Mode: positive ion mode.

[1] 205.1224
[205.1223 100] C13H17O2+ precursor
[145.1013 79] C11H13+ loss of C2H4O2
[159.1170 37] C12H15+ loss of CH2O2
[177.0910 36] C11H13O2+ loss of C2H4
[131.0858 31] C10H11+ loss of C3H6O2
[105.0704 25] C8H9+
[159.0806 23] C11H11O+ loss of C2H6O
[149.0959 22] C10H13O+ loss of C3H4O
[187.1116 22] C13H15O+ loss of H2O
[177.1273 22] C12H17O+ loss of CO
[171.0143 20]
[187.0762 20]
[119.0858 20] C9H11+ loss of C4H6O2
[117.0702 20] C9H9+ loss of C4H8O2
ID: Ion formula C13H17O2+; adduct and structure open. It comes off at 7.5 min.

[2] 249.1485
[189.1273 100] C13H17O+ loss of C2H4O2
[249.1491 89] C15H21O3+ precursor
[189.0911 76] C12H13O2+ loss of C3H8O
[161.0960 74] C11H13O+ loss of C4H8O2
[161.1327 71] C12H17+ loss of C3H4O3
[175.1120 66] C12H15O+ loss of C3H6O2
[119.0858 61] C9H11+
[203.1426 59] C14H19O+ loss of CH2O2
[231.1384 57] C15H19O2+ loss of H2O
[133.1014 51] C10H13+
[203.1075 47] C13H15O2+ loss of C2H6O
[175.0750 46] C11H11O2+ loss of C4H10O
[147.0805 45] C10H11O+
[105.0701 40] C8H9+
ID: Likely formula C15H20O3 ([M+H]+, ion C15H21O3+). It comes off at 7.3 min.

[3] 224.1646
[206.1541 100] C13H20NO+ loss of H2O
[224.1645 98] C13H22NO2+ precursor
[164.1069 41] C10H14NO+ loss of C3H8O
[178.1224 9] C11H16NO+ loss of C2H6O
[163.0993 9]
[152.1073 7] C9H14NO+ loss of C4H8O
[150.0910 5] C9H12NO+ loss of C4H10O
[180.1383 4] C11H18NO+ loss of C2H4O
[136.0754 3]
[148.0754 3]
[162.0919 2]
[178.1596 2]
[107.0862 2]
ID: Likely formula C13H21NO2 ([M+H]+, ion C13H22NO2+). It comes off at 7.5 min.

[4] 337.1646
[235.1328 100] C14H19O3+
[151.0755 47] C9H11O2+
[97.0289 40] C5H5O2+
[189.1273 23] C13H17O+
[217.1224 23] C14H17O2+
[259.1327 21] C16H19O3+ loss of C2H6O3
[171.1169 19] C13H15+
[207.1372 19]
[175.1118 18] C12H15O+
[157.1012 18] C12H13+
[245.1175 17] C15H17O3+ loss of C3H8O3
[199.1105 17]
[231.1381 17] C15H19O2+
[119.0860 16] C9H11+
ID: Ion formula C18H25O6+; adduct and structure open. It comes off at 7.3 min.

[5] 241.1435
[135.1170 100] C10H15+
[121.1014 100] C9H13+
[163.1118 58] C11H15O+ loss of C2H6O3
[107.0859 45] C8H11+
[125.0963 41] C8H13O+
[205.1224 36] C13H17O2+ loss of 2 H2O
[181.1225 30] C11H17O2+ loss of C2H4O2
[119.0859 25] C9H11+
[69.0706 22] C5H9+
[123.0806 21] C8H11O+
[177.1275 21] C12H17O+ loss of CH2O2 + H2O
[223.1333 20] C13H19O3+ loss of H2O
[145.1014 20] C11H13+ loss of C2H8O4
[93.0703 18] C7H9+
ID: Likely formula C13H20O4 ([M+H]+, ion C13H21O4+). It comes off at 7.6 min.

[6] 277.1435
[217.1224 100] C14H17O2+ loss of C2H4O2
[277.1434 83] C16H21O4+ precursor
[171.1168 66] C13H15+
[189.1272 53] C13H17O+ loss of C3H4O3
[157.1016 47] C12H13+
[231.1379 46] C15H19O2+ loss of CH2O2
[189.0907 46] C12H13O2+ loss of C4H8O2
[203.1066 45] C13H15O2+ loss of C3H6O2
[185.0956 45] C13H13O+ loss of C3H8O3
[217.0854 42] C13H13O3+ loss of C3H8O
[175.1117 41] C12H15O+
[161.0963 40] C11H13O+
[259.1327 37] C16H19O3+ loss of H2O
[245.1168 36] C15H17O3+ loss of CH4O
ID: Ion formula C16H21O4+; adduct and structure open. It comes off at 7.4 min.

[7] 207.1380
[207.1378 100] C13H19O2+ precursor
[85.0289 29] C4H5O2+
[109.1015 22] C8H13+ loss of C5H6O2
[123.1170 20] C9H15+ loss of C4H4O2
[147.1169 19] C11H15+ loss of C2H4O2
[119.0859 15] C9H11+ loss of C4H8O2
[151.0752 12] C9H11O2+ loss of C4H8
[105.0702 12] C8H9+
[147.0805 12] C10H11O+ loss of C3H8O
[189.1275 11] C13H17O+ loss of H2O
[133.1012 11] C10H13+ loss of C3H6O2
[137.0961 9] C9H13O+ loss of C4H6O
[161.1324 8] C12H17+ loss of CH2O2
[81.0704 8] C6H9+
ID: Ion formula C13H19O2+; adduct and structure open. It comes off at 7.6 min.

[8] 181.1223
[121.1014 100] C9H13+ loss of C2H4O2
[107.0858 16] C8H11+ loss of C3H6O2
[93.0703 14] C7H9+ loss of C4H8O2
[135.1170 14] C10H15+ loss of CH2O2
[181.1225 14] C11H17O2+ precursor
[163.1117 8] C11H15O+ loss of H2O
[121.0650 5] C8H9O+ loss of C3H8O
[105.0703 4]
[79.0548 4]
[139.0755 3]
[135.0805 3]
[111.0441 3]
[125.0601 3]
[145.1011 3]
ID: Likely formula C11H16O2 ([M+H]+, ion C11H17O2+). It comes off at 7.3 min.

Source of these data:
Source given for the study: environmental samples
MS platform: Q Exactive HF
Preparation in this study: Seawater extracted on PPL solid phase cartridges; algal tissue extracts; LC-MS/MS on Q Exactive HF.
Water position: Mid_water
Setting: kelp forest site 1
Material: seawater dissolved organic matter
Extract: PPL solid phase extraction
Title: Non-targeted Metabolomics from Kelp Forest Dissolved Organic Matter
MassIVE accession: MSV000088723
